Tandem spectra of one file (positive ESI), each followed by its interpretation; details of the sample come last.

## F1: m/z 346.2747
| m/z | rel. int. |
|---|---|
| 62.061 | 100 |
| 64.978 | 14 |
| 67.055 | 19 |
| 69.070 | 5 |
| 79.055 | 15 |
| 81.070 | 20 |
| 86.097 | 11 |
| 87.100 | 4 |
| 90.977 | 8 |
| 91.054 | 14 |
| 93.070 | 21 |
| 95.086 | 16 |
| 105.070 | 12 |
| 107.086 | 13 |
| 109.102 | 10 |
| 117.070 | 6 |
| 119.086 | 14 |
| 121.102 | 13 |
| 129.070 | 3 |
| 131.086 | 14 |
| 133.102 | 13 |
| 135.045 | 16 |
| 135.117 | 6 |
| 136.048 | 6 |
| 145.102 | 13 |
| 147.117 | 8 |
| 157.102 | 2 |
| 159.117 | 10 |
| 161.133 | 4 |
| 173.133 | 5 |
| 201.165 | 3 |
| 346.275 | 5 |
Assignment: NAE 20:5, C22H35NO2, [M+H]+; N-acylethanolamine by its class-specific fragments.
Peak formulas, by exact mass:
62.061 C2H8NO+
67.055 C5H7+
69.070 C5H9+
79.055 C6H7+
81.070 C6H9+
91.054 C7H7+
93.070 C7H9+
95.086 C7H11+
105.070 C8H9+
107.086 C8H11+
109.102 C8H13+
117.070 C9H9+
119.086 C9H11+
121.102 C9H13+
131.086 C10H11+
133.102 C10H13+
135.045 C8H7O2+
135.117 C10H15+
145.102 C11H13+
147.117 C11H15+
159.117 C12H15+
173.133 C13H17+
346.275 C22H36NO2+ precursor

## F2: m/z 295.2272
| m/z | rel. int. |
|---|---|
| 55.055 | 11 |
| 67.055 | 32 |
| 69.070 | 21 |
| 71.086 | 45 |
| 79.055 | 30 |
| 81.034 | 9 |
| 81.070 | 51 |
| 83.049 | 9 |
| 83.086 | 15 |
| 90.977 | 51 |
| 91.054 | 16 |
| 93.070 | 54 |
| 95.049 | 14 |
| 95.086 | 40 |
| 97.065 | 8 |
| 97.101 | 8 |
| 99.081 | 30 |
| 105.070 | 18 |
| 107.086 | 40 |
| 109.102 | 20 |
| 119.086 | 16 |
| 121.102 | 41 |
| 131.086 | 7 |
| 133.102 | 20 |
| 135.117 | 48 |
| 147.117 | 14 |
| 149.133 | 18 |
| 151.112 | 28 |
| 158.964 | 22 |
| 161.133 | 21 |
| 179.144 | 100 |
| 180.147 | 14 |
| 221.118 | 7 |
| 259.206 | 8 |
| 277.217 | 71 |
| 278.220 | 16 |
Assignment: Composition C18H31O3+; not identified further.
Peak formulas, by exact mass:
55.055 C4H7+
67.055 C5H7+
69.070 C5H9+
71.086 C5H11+
79.055 C6H7+
81.034 C5H5O+
81.070 C6H9+
83.049 C5H7O+
83.086 C6H11+
91.054 C7H7+
93.070 C7H9+
95.049 C6H7O+
95.086 C7H11+
97.065 C6H9O+
97.101 C7H13+
99.081 C6H11O+
105.070 C8H9+
107.086 C8H11+
109.102 C8H13+
119.086 C9H11+
121.102 C9H13+
131.086 C10H11+
133.102 C10H13+
135.117 C10H15+
147.117 C11H15+
149.133 C11H17+
151.112 C10H15O+
161.133 C12H17+
179.144 C12H19O+
259.206 C18H27O+ (2 H2O lost)
277.217 C18H29O2+ (H2O lost)

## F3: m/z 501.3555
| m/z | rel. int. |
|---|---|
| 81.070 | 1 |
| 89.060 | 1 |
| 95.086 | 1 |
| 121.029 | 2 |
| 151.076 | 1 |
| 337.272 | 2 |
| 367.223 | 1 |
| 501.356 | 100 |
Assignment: Likely formula C29H50O5 ([M+Na]+, ion C29H50NaO5+). Likely class: Prenol lipids. This ion alone may not settle the call.
Peak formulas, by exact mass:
81.070 C6H9+
95.086 C7H11+
121.029 C7H5O2+
151.076 C9H11O2+
337.272 C19H38NaO3+
501.356 C29H50NaO5+ precursor

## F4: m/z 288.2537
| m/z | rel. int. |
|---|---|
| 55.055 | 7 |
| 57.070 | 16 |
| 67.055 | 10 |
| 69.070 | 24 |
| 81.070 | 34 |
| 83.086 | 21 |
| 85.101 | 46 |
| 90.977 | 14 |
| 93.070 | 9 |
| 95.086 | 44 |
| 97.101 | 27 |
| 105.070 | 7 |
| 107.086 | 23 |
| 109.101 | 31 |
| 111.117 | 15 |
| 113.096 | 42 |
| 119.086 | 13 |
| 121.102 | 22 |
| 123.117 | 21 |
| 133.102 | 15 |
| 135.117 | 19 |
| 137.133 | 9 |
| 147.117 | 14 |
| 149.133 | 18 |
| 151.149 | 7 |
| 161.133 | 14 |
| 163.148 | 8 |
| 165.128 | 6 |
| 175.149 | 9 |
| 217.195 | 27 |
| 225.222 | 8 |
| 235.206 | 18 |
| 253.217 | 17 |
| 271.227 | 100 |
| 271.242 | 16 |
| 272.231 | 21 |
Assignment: Likely formula C16H30O3 ([M+NH4]+, ion C16H34NO3+). Likely class: Fatty Acyls.
Peak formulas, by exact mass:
55.055 C4H7+
57.070 C4H9+
67.055 C5H7+
69.070 C5H9+
81.070 C6H9+
83.086 C6H11+
85.101 C6H13+
93.070 C7H9+
95.086 C7H11+
97.101 C7H13+
105.070 C8H9+
107.086 C8H11+
109.101 C8H13+
111.117 C8H15+
113.096 C7H13O+
119.086 C9H11+
121.102 C9H13+
123.117 C9H15+
133.102 C10H13+
135.117 C10H15+
137.133 C10H17+
147.117 C11H15+
149.133 C11H17+
151.149 C11H19+
175.149 C13H19+
217.195 C16H25+ (H9NO3 lost)
225.222 C15H29O+ (CH5NO2 lost)
235.206 C16H27O+ (2 H2O + NH3 lost)
253.217 C16H29O2+ (H2O + NH3 lost)
271.227 C16H31O3+ (NH3 lost)

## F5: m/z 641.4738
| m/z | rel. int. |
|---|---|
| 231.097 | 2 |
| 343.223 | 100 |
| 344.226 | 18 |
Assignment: Not annotated.

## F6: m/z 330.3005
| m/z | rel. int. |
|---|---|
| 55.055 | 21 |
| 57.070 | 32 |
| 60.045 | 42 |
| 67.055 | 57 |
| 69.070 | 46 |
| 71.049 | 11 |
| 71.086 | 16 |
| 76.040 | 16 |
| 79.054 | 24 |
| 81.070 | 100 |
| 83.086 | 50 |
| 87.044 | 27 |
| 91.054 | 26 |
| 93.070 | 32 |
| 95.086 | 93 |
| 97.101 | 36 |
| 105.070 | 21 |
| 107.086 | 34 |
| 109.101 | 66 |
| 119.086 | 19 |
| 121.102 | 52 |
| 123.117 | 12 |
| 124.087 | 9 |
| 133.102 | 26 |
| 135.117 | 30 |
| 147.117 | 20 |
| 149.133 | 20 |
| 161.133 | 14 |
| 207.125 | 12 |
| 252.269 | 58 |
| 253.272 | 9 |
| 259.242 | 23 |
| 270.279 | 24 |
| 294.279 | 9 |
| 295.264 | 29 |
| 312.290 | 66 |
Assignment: Likely formula C19H39NO3 ([M+H]+, ion C19H40NO3+).
Peak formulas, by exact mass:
55.055 C4H7+
57.070 C4H9+
60.045 C2H6NO+
67.055 C5H7+
69.070 C5H9+
71.049 C4H7O+
71.086 C5H11+
76.040 C2H6NO2+
79.054 C6H7+
81.070 C6H9+
83.086 C6H11+
87.044 C4H7O2+
91.054 C7H7+
93.070 C7H9+
95.086 C7H11+
97.101 C7H13+
105.070 C8H9+
107.086 C8H11+
109.101 C8H13+
119.086 C9H11+
121.102 C9H13+
123.117 C9H15+
133.102 C10H13+
135.117 C10H15+
147.117 C11H15+
149.133 C11H17+
161.133 C12H17+
252.269 C17H34N+ (C2H6O3 lost)
259.242 C19H31+ (H9NO3 lost)
270.279 C17H36NO+ (C2H4O2 lost)
294.279 C19H36NO+ (2 H2O lost)
295.264 C19H35O2+ (H2O + NH3 lost)
312.290 C19H38NO2+ (H2O lost)

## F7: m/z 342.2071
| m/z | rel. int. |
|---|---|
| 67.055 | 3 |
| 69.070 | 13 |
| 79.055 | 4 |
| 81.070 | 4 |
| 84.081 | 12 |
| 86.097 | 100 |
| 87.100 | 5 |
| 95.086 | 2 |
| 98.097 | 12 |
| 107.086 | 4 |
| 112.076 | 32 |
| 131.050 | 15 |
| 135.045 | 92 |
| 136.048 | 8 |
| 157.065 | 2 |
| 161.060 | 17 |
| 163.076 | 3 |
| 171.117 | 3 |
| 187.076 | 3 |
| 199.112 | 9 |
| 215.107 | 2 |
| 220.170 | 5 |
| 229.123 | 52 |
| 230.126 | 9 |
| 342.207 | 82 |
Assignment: Putatively Pipernonaline (C21H27NO3, [M+H]+): O=C(C=CCCCCC=Cc1ccc2c(c1)OCO2)N1CCCCC1 Stereochemistry is not determined. (Benzodioxoles).
Peak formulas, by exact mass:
67.055 C5H7+
69.070 C5H9+
79.055 C6H7+
81.070 C6H9+
84.081 C5H10N+ tetrahydropyridinium (piperidine type)
86.097 C5H12N+ (piece *N1CCCCC1)
98.097 C6H12N+
107.086 C8H11+
112.076 C6H10NO+ (piece *C(=O)N1CCCCC1)
131.050 C9H7O+
135.045 C8H7O2+
157.065 C11H9O+
161.060 C10H9O2+ (piece *CC=Cc1ccc2c(c1)OCO2)
171.117 C13H15+
187.076 C12H11O2+
199.112 C14H15O+
215.107 C14H15O2+
220.170 C14H22NO+ (piece *C=CCCCCC=CC(=O)N1CCCCC1)
229.123 C15H17O2+ (piece *C=CCCCCC=Cc1ccc2c(c1)OCO2)
342.207 C21H28NO3+ precursor

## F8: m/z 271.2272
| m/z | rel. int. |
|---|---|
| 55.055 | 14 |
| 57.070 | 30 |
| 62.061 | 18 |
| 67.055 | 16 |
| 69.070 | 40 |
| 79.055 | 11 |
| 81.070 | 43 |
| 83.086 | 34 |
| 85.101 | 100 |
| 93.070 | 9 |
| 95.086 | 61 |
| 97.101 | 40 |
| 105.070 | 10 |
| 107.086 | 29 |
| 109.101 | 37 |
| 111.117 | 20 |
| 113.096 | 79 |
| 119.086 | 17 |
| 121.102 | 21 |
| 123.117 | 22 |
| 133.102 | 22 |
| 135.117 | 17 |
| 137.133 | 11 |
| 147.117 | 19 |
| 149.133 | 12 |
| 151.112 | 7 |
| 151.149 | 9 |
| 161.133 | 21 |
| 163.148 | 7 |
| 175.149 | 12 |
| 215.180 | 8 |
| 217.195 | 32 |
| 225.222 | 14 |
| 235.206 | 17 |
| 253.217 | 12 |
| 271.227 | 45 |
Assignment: Composition C16H31O3+; not identified further. Likely class: Fatty Acyls. Possibly an in-source product of F4.
Peak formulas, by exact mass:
55.055 C4H7+
57.070 C4H9+
67.055 C5H7+
69.070 C5H9+
79.055 C6H7+
81.070 C6H9+
83.086 C6H11+
85.101 C6H13+
93.070 C7H9+
95.086 C7H11+
97.101 C7H13+
105.070 C8H9+
107.086 C8H11+
109.101 C8H13+
111.117 C8H15+
113.096 C7H13O+
119.086 C9H11+
121.102 C9H13+
123.117 C9H15+
133.102 C10H13+
135.117 C10H15+
137.133 C10H17+
147.117 C11H15+
149.133 C11H17+
151.149 C11H19+
175.149 C13H19+ (C3H12O3 lost)
217.195 C16H25+ (3 H2O lost)
225.222 C15H29O+ (CH2O2 lost)
235.206 C16H27O+ (2 H2O lost)
253.217 C16H29O2+ (H2O lost)
271.227 C16H31O3+ precursor

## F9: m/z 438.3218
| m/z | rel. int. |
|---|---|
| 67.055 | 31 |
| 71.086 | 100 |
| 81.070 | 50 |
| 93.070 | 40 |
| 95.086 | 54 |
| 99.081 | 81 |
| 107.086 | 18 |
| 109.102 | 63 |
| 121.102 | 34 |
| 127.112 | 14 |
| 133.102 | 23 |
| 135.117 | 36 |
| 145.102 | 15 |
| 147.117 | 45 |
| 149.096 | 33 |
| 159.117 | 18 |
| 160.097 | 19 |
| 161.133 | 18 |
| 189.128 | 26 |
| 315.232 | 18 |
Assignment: Tentative composition C25H44NO5+.
Peak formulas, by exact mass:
67.055 C5H7+
71.086 C5H11+
81.070 C6H9+
93.070 C7H9+
95.086 C7H11+
99.081 C6H11O+
107.086 C8H11+
109.102 C8H13+
121.102 C9H13+
127.112 C8H15O+
133.102 C10H13+
135.117 C10H15+
145.102 C11H13+
147.117 C11H15+
149.096 C10H13O+
159.117 C12H15+
160.097 C7H14NO3+
161.133 C12H17+
189.128 C13H17O+

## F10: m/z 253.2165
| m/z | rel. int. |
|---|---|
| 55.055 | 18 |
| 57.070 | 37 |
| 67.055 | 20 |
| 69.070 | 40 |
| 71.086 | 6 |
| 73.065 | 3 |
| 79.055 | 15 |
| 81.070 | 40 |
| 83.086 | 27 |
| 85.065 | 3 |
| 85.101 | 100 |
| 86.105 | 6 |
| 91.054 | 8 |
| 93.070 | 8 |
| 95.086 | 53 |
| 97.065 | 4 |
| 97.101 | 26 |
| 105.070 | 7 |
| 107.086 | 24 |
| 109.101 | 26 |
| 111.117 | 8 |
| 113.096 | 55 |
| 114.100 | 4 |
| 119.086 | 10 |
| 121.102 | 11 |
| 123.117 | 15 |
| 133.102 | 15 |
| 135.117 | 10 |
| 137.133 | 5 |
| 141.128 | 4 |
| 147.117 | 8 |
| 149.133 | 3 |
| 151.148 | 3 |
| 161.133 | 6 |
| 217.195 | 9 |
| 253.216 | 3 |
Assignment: Composition C16H29O2+; not identified further. Likely class: Fatty Acyls. Co-elutes with F4, which gives this ion as a fragment: possibly formed in the source.
Peak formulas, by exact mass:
55.055 C4H7+
57.070 C4H9+
67.055 C5H7+
69.070 C5H9+
71.086 C5H11+
79.055 C6H7+
81.070 C6H9+
83.086 C6H11+
85.101 C6H13+
91.054 C7H7+
93.070 C7H9+
95.086 C7H11+
97.101 C7H13+
105.070 C8H9+
107.086 C8H11+
109.101 C8H13+
111.117 C8H15+
113.096 C7H13O+
119.086 C9H11+
121.102 C9H13+
123.117 C9H15+
133.102 C10H13+
135.117 C10H15+
137.133 C10H17+
217.195 C16H25+ (2 H2O lost)
253.216 C16H29O2+ precursor

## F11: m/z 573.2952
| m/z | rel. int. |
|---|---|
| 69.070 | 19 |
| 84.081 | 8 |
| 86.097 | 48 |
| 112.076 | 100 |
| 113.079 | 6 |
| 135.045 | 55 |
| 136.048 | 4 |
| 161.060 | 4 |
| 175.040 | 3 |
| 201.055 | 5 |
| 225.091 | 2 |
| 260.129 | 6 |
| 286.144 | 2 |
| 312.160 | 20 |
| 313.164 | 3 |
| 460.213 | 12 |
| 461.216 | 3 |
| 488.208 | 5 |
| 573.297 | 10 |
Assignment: Likely formula C34H40N2O6 ([M+H]+, ion C34H41N2O6+). Likely class: Benzodioxoles.
Chance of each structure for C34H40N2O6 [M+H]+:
O=C(C1C=CC(c2ccc3c(c2)OCO3)C(C(=O)N2CCCCC2)C1CCc1ccc2c(c1)OCO2)N1CCCCC1 (0.30)
O=C(C=CC1C(CCc2ccc3c(c2)OCO3)C(C(=O)N2CCCCC2)C1c1ccc2c(c1)OCO2)N1CCCCC1 (0.11)
none of these (0.59)
Peak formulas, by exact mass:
69.070 C5H9+
84.081 C5H10N+
86.097 C5H12N+
112.076 C6H10NO+
135.045 C8H7O2+
161.060 C10H9O2+
201.055 C12H9O3+
260.129 C15H18NO3+
312.160 C19H22NO3+
460.213 C28H30NO5+
488.208 C29H30NO6+ (C5H11N lost)
573.297 C34H41N2O6+ precursor

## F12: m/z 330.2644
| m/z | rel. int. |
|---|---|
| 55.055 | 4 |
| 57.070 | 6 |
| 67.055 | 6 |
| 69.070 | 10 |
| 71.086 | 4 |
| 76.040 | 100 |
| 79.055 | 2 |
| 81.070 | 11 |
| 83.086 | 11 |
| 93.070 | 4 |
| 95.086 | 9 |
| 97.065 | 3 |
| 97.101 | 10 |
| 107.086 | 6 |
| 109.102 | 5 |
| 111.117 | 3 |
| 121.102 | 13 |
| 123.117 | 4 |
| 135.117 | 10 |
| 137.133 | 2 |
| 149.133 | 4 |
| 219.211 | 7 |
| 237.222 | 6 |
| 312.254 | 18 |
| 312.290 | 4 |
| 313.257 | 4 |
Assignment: 3-hydroxyhexadecanoyl glycine, C18H35NO4, [M+H]+, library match (level 2). SMILES CCCCCCCCCCCCCC(O)CC(=O)NCC(=O)O Chain, branch and double-bond positions are not determined. Compound class: Carboxylic acids and derivatives.
Peak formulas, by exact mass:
55.055 C4H7+
57.070 C4H9+
67.055 C5H7+
69.070 C5H9+
71.086 C5H11+
76.040 C2H6NO2+
79.055 C6H7+
81.070 C6H9+
83.086 C6H11+
93.070 C7H9+
95.086 C7H11+
97.065 C6H9O+
97.101 C7H13+
107.086 C8H11+
109.102 C8H13+
111.117 C8H15+
121.102 C9H13+
123.117 C9H15+
135.117 C10H15+
137.133 C10H17+
149.133 C11H17+
219.211 C16H27+
237.222 C16H29O+ (C2H7NO3 lost)
312.254 C18H34NO3+ (H2O lost)

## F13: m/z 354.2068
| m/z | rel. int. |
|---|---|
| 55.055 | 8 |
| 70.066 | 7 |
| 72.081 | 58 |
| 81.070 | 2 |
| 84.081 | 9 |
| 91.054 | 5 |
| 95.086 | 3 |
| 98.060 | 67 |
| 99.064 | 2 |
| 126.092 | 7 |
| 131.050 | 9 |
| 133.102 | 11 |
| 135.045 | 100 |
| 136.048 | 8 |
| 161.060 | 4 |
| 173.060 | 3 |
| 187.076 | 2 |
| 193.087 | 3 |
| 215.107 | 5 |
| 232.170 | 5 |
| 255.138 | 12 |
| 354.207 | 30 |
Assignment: Composition C22H28NO3+; not identified further. Likely class: Benzodioxoles.
Peak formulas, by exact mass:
55.055 C4H7+
70.066 C4H8N+
72.081 C4H10N+
84.081 C5H10N+
91.054 C7H7+
98.060 C5H8NO+
126.092 C7H12NO+
131.050 C9H7O+
133.102 C10H13+
135.045 C8H7O2+
161.060 C10H9O2+
215.107 C14H15O2+
232.170 C15H22NO+
255.138 C17H19O2+ (C5H9NO lost)
354.207 C22H28NO3+ precursor

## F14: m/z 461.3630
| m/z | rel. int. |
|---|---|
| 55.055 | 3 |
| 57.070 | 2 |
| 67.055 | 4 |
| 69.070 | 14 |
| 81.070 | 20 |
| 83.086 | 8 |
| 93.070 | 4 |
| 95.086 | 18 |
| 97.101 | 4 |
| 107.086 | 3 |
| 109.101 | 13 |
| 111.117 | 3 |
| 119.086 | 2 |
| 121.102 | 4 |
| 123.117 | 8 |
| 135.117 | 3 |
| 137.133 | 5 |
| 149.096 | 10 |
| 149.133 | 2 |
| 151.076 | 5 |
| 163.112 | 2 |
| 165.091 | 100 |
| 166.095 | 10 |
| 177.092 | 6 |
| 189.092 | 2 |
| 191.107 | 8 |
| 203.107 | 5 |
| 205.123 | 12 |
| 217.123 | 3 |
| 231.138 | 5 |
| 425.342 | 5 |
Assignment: Composition C29H49O4+; not identified further. Likely class: Prenol lipids.
Peak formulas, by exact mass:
69.070 C5H9+
81.070 C6H9+
83.086 C6H11+
95.086 C7H11+
109.101 C8H13+
123.117 C9H15+
137.133 C10H17+
149.096 C10H13O+
151.076 C9H11O2+
165.091 C10H13O2+
177.092 C11H13O2+
191.107 C12H15O2+
203.107 C13H15O2+
205.123 C13H17O2+
231.138 C15H19O2+
425.342 C29H45O2+ (2 H2O lost)

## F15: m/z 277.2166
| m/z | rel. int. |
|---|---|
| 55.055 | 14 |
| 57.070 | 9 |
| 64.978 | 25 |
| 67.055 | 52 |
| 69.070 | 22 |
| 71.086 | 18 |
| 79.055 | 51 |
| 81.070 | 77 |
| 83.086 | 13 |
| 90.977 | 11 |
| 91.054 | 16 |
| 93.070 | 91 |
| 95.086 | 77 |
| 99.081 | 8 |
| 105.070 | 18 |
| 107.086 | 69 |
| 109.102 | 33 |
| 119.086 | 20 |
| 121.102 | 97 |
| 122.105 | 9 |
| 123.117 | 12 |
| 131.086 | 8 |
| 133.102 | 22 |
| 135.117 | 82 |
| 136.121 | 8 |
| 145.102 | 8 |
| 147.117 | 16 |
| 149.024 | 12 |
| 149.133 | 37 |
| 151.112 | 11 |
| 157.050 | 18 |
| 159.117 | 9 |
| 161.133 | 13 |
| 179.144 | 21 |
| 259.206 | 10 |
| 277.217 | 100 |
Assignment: Composition C18H29O2+; not identified further. Likely class: Fatty Acyls.
Peak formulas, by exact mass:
55.055 C4H7+
57.070 C4H9+
67.055 C5H7+
69.070 C5H9+
71.086 C5H11+
79.055 C6H7+
81.070 C6H9+
83.086 C6H11+
91.054 C7H7+
93.070 C7H9+
95.086 C7H11+
99.081 C6H11O+
105.070 C8H9+
107.086 C8H11+
109.102 C8H13+
119.086 C9H11+
121.102 C9H13+
123.117 C9H15+
131.086 C10H11+
133.102 C10H13+
135.117 C10H15+
145.102 C11H13+
147.117 C11H15+
149.133 C11H17+
151.112 C10H15O+
159.117 C12H15+
161.133 C12H17+
179.144 C12H19O+ (C6H10O lost)
259.206 C18H27O+ (H2O lost)
277.217 C18H29O2+ precursor

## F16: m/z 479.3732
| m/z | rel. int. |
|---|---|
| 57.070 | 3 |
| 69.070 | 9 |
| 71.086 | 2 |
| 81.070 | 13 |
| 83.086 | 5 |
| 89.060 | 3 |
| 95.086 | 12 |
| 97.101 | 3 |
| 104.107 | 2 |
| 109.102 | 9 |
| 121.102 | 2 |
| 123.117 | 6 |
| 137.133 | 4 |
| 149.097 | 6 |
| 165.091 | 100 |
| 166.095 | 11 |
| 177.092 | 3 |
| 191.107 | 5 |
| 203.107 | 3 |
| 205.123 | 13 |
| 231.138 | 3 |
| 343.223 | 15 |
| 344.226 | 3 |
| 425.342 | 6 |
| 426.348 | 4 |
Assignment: Likely formula C29H50O5 ([M+H]+, ion C29H51O5+). Likely class: Prenol lipids.
Chance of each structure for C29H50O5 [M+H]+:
Cc1c(C)c2c(c(C)c1O)CCC(C)(CCCC(C)CCCC(C)(O)CCC(O)C(C)(C)O)O2 (0.30)
Cc1c(C)c2c(c(C)c1O)CCC(C)(CCCC(CO)CCCC(CO)CCCC(C)CO)O2 (0.12)
CCC(O)C(O)CCC(C)(O)CCCC(C)CCCC1(C)CCc2c(C)c(O)c(C)c(C)c2O1 (0.06)
none of these (0.52)
Peak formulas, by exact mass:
69.070 C5H9+
81.070 C6H9+
83.086 C6H11+
95.086 C7H11+
109.102 C8H13+
123.117 C9H15+
137.133 C10H17+
149.097 C10H13O+
165.091 C10H13O2+
191.107 C12H15O2+
205.123 C13H17O2+
425.342 C29H45O2+ (3 H2O lost)

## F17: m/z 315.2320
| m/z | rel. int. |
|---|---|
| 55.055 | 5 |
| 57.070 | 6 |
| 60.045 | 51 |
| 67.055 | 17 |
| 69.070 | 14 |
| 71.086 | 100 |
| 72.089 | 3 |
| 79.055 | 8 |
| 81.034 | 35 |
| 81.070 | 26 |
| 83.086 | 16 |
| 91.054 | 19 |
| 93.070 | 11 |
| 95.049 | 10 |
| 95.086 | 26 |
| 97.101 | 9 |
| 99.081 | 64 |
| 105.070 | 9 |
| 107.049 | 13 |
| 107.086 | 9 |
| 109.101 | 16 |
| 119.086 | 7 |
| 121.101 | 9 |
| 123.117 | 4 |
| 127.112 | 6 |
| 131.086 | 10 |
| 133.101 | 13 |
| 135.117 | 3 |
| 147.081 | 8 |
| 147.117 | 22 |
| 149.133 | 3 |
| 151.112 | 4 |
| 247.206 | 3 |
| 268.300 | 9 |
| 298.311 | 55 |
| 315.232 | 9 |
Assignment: Composition C21H31O2+; not identified further.
Peak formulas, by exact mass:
55.055 C4H7+
57.070 C4H9+
67.055 C5H7+
69.070 C5H9+
71.086 C5H11+
79.055 C6H7+
81.034 C5H5O+
81.070 C6H9+
83.086 C6H11+
91.054 C7H7+
93.070 C7H9+
95.049 C6H7O+
95.086 C7H11+
97.101 C7H13+
99.081 C6H11O+
105.070 C8H9+
107.049 C7H7O+
107.086 C8H11+
109.101 C8H13+
119.086 C9H11+
121.101 C9H13+
127.112 C8H15O+
131.086 C10H11+
133.101 C10H13+
147.081 C10H11O+
147.117 C11H15+
151.112 C10H15O+
315.232 C21H31O2+ precursor

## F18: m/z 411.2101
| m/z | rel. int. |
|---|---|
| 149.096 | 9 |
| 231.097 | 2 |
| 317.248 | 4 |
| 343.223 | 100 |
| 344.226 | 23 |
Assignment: Unassigned.
